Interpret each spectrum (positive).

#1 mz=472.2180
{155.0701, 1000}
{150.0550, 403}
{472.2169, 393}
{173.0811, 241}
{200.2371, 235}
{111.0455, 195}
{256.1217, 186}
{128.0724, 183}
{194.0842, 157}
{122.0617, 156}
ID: The ion is C20H35NNaO10+. Another ion of the same compound would help confirm this. Estimated probability 0.96. Observed at 10.7 min.
Peaks:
  m/z 111.0455 C6H7O2+
  m/z 122.0617 C7H8NO+
  m/z 128.0724 C6H10NO2+
  m/z 150.0550 C8H8NO2+
  m/z 200.2371 C13H30N+
  m/z 472.2169 C20H35NNaO10+ precursor

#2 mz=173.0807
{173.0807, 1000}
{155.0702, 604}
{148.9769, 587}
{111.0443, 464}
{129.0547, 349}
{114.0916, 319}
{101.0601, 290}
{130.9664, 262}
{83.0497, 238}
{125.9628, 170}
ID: The ion is C8H13O4+. Possibly formed in the source. Estimated probability 0.99. Observed at 11.4 min.
Peaks:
  m/z 83.0497 C5H7O+
  m/z 101.0601 C5H9O2+
  m/z 111.0443 C6H7O2+
  m/z 129.0547 C6H9O3+

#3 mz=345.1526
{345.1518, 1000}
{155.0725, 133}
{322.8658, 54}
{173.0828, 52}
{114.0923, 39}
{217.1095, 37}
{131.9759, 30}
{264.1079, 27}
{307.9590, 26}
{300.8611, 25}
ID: Unassigned. Observed at 11.4 min.

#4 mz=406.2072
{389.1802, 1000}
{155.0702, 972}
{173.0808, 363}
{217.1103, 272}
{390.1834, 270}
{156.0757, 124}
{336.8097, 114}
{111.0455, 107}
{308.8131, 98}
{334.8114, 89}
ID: The ion is C18H32NO9+. Class: Carboxylic acids and derivatives. Estimated probability 0.99. Observed at 11.2 min.
Peaks:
  m/z 111.0455 C6H7O2+
  m/z 389.1802 C18H29O9+

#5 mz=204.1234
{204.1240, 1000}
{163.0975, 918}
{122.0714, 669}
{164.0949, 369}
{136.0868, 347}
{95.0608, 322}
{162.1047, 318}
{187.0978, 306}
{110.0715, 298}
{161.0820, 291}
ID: The ion is C10H14N5+. Estimated probability 1.00. Observed at 10.6 min.
Peaks:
  m/z 95.0608 C5H7N2+
  m/z 110.0715 C5H8N3+
  m/z 122.0714 C6H8N3+
  m/z 136.0868 C7H10N3+
  m/z 161.0820 C8H9N4+
  m/z 162.1047 C9H12N3+
  m/z 163.0975 C8H11N4+
  m/z 164.0949 C7H10N5+
  m/z 187.0978 C10H11N4+
  m/z 204.1240 C10H14N5+ precursor

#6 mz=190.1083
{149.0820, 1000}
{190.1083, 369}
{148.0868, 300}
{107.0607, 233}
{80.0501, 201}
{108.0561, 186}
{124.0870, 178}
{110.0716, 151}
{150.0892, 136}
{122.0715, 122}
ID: The ion is C9H12N5+. Estimated probability 0.97. Observed at 10.4 min.
Peaks:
  m/z 80.0501 C5H6N+
  m/z 107.0607 C6H7N2+
  m/z 108.0561 C5H6N3+
  m/z 110.0716 C5H8N3+
  m/z 122.0715 C6H8N3+
  m/z 124.0870 C6H10N3+
  m/z 148.0868 C8H10N3+
  m/z 149.0820 C7H9N4+
  m/z 190.1083 C9H12N5+ precursor

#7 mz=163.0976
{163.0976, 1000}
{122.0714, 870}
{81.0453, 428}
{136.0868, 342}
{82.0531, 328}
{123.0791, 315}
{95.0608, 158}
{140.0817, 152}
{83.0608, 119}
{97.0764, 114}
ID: The ion is C8H11N4+. Estimated probability 1.00. Observed at 10.7 min.
Peaks:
  m/z 81.0453 C4H5N2+
  m/z 83.0608 C4H7N2+
  m/z 95.0608 C5H7N2+
  m/z 97.0764 C5H9N2+
  m/z 122.0714 C6H8N3+
  m/z 136.0868 C7H10N3+
  m/z 163.0976 C8H11N4+ precursor

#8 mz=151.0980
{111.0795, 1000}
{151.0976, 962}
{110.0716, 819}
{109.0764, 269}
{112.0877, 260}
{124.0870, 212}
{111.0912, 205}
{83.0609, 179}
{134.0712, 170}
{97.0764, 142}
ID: The ion is C7H11N4+. Estimated probability 0.99. Observed at 10.6 min.
Peaks:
  m/z 83.0609 C4H7N2+
  m/z 97.0764 C5H9N2+
  m/z 109.0764 C6H9N2+
  m/z 110.0716 C5H8N3+
  m/z 111.0912 C6H11N2+
  m/z 112.0877 C5H10N3+
  m/z 124.0870 C6H10N3+
  m/z 134.0712 C7H8N3+
  m/z 151.0976 C7H11N4+ precursor

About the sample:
Organism or sample type: Homo sapiens
Instrument: Q Exactive
Study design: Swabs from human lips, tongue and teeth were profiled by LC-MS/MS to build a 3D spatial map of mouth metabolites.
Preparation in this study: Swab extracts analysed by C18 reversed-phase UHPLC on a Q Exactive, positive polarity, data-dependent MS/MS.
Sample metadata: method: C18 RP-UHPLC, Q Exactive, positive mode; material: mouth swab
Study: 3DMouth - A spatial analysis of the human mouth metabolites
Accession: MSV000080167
